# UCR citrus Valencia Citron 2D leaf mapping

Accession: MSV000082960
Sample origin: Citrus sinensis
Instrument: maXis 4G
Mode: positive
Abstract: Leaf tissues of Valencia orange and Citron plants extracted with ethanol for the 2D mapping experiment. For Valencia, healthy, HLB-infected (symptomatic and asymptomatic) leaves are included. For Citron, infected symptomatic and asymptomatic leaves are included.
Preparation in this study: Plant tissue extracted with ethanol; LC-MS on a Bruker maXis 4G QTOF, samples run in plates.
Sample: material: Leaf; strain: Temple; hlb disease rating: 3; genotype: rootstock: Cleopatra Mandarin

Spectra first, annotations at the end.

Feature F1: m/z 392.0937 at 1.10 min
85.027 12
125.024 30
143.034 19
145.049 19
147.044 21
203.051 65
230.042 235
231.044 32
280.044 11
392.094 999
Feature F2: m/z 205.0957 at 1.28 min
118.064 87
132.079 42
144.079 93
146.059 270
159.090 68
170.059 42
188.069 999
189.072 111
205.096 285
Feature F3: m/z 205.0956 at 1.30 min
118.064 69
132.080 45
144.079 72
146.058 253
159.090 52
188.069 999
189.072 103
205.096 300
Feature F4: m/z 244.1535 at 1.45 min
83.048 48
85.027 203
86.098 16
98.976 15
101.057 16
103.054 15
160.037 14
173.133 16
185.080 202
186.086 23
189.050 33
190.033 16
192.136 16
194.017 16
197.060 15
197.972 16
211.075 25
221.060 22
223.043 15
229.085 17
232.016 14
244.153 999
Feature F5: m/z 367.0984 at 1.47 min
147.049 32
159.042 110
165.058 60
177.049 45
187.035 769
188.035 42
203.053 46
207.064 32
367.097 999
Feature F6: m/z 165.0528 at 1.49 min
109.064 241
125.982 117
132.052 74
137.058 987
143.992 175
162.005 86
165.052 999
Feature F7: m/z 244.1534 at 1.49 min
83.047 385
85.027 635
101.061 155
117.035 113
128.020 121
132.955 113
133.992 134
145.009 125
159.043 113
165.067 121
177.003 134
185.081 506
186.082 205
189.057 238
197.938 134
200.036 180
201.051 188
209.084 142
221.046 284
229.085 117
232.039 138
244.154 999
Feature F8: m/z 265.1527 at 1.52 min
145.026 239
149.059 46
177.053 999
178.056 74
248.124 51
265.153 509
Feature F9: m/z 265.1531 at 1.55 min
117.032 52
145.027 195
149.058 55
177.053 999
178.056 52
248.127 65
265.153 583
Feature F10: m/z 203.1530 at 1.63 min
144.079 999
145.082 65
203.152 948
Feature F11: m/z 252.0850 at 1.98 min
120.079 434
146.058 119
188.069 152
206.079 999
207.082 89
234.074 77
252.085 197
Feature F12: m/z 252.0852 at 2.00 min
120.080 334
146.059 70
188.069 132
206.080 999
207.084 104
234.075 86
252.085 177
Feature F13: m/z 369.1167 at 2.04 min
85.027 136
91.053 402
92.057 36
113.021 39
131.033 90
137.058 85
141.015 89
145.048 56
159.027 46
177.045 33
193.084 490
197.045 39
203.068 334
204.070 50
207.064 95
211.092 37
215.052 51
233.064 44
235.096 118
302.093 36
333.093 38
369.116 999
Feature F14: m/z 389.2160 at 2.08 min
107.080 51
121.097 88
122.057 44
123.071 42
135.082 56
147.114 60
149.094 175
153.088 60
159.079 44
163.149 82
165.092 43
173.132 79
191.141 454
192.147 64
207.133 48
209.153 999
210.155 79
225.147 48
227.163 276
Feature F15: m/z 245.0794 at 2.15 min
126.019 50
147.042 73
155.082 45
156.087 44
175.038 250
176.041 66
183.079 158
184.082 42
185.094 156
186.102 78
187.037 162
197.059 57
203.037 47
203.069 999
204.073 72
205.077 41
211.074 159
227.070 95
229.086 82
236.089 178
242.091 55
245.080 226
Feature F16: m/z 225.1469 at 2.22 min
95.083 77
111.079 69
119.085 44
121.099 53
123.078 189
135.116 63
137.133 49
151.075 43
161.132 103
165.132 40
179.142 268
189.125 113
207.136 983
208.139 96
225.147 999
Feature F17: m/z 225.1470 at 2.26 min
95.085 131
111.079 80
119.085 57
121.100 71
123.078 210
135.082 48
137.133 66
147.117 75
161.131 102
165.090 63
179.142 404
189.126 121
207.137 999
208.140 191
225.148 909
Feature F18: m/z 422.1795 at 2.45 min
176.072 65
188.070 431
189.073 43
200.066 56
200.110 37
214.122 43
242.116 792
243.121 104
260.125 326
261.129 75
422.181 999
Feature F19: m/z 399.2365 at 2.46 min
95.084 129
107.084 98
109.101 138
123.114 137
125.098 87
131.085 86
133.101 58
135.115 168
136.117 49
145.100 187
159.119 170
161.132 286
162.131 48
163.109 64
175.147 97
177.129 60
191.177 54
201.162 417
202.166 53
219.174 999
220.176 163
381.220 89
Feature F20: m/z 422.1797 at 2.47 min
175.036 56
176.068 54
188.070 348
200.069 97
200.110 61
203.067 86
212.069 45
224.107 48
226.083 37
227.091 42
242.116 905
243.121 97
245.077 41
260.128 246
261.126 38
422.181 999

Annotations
F1 (392.0937): Ion C16H19NNaO9+, likely [M+Na]+ of C16H19NO9; structure open.
Candidates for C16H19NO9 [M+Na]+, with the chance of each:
O=C(O)CC1(OC2OC(CO)C(O)C(O)C2O)C(=O)Nc2ccccc21 15%
other 85%
F2 (205.0957): C11H12N2O2, seen as [M+H]+. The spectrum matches Tryptophan, NC(Cc1c[nH]c2ccccc12)C(=O)O (MSI level 2). Could also be O=C(O)CNCc1c[nH]c2ccccc12. Compound class: Organoheterocyclic compounds / Indoles and derivatives.
F3 (205.0956): Putatively Tryptophan (C11H12N2O2, [M+H]+): NC(Cc1c[nH]c2ccccc12)C(=O)O Could also be O=C(O)CNCc1c[nH]c2ccccc12. Class: Indoles and derivatives.
F4 (244.1535): Level 3: CAR 5:1 | C12H21NO4 | [M+H]+.
F5 (367.0984): Ion C15H20NaO9+, likely [M+Na]+ of C15H20O9; structure open.
F6 (165.0528): Ion formula C9H9O3+; adduct and structure open.
F7 (244.1534): Lipid: CAR 5:1 (C12H21NO4, [M+H]+).
F8 (265.1527): [M+H]+, C14H20N2O3, COc1cc(C=CC(=O)NCCCCN)ccc1O, Feruloylputrescine [level 2]. (Phenylpropanoids and polyketides > Cinnamic acids and derivatives)
F9 (265.1531): Putatively Feruloylputrescine (C14H20N2O3, [M+H]+): COc1cc(C=CC(=O)NCCCCN)ccc1O. Compound class: Phenylpropanoids and polyketides / Cinnamic acids and derivatives.
F10 (203.1530): Ion formula C13H19N2+; adduct and structure open. Likely class: Indoles and derivatives.
Candidates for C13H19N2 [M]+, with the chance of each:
N,N,N-trimethyltryptamine, C[N+](C)(C)CCc1c[nH]c2ccccc12 30%
other 70%
F11 (252.0850): Ion formula C12H14NO5+; adduct and structure open. Likely class: Carboxylic acids and derivatives.
F12 (252.0852): Ion formula C12H14NO5+; adduct and structure open. Likely class: Carboxylic acids and derivatives.
F13 (369.1167): Ion formula C17H21O9+; adduct and structure open. Likely class: Organooxygen compounds.
F14 (389.2160): Ion C19H33O8+, likely [M+H]+ of C19H32O8; structure open.
F15 (245.0794): Ion formula C14H13O4+; adduct and structure open. Likely class: Coumarins and derivatives.
Candidates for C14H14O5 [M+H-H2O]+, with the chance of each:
Khellactone, CC1(C)Oc2ccc3ccc(=O)oc3c2C(O)C1O 30%
CC1(C)Oc2c(ccc3ccc(=O)oc23)C(O)C1O 6%
other 64%
F16 (225.1469): Ion formula C13H21O3+; adduct and structure open.
F17 (225.1470): Ion formula C13H21O3+; adduct and structure open.
F18 (422.1795): Ion C21H28NO8+, likely [M+H]+ of C21H27NO8; structure open. Likely class: Quinolines and derivatives.
F19 (399.2365): Ion C21H35O7+, likely [M+H]+ of C21H34O7; structure open.
F20 (422.1797): Ion C21H28NO8+, likely [M+H]+ of C21H27NO8; structure open. Likely class: Quinolines and derivatives.
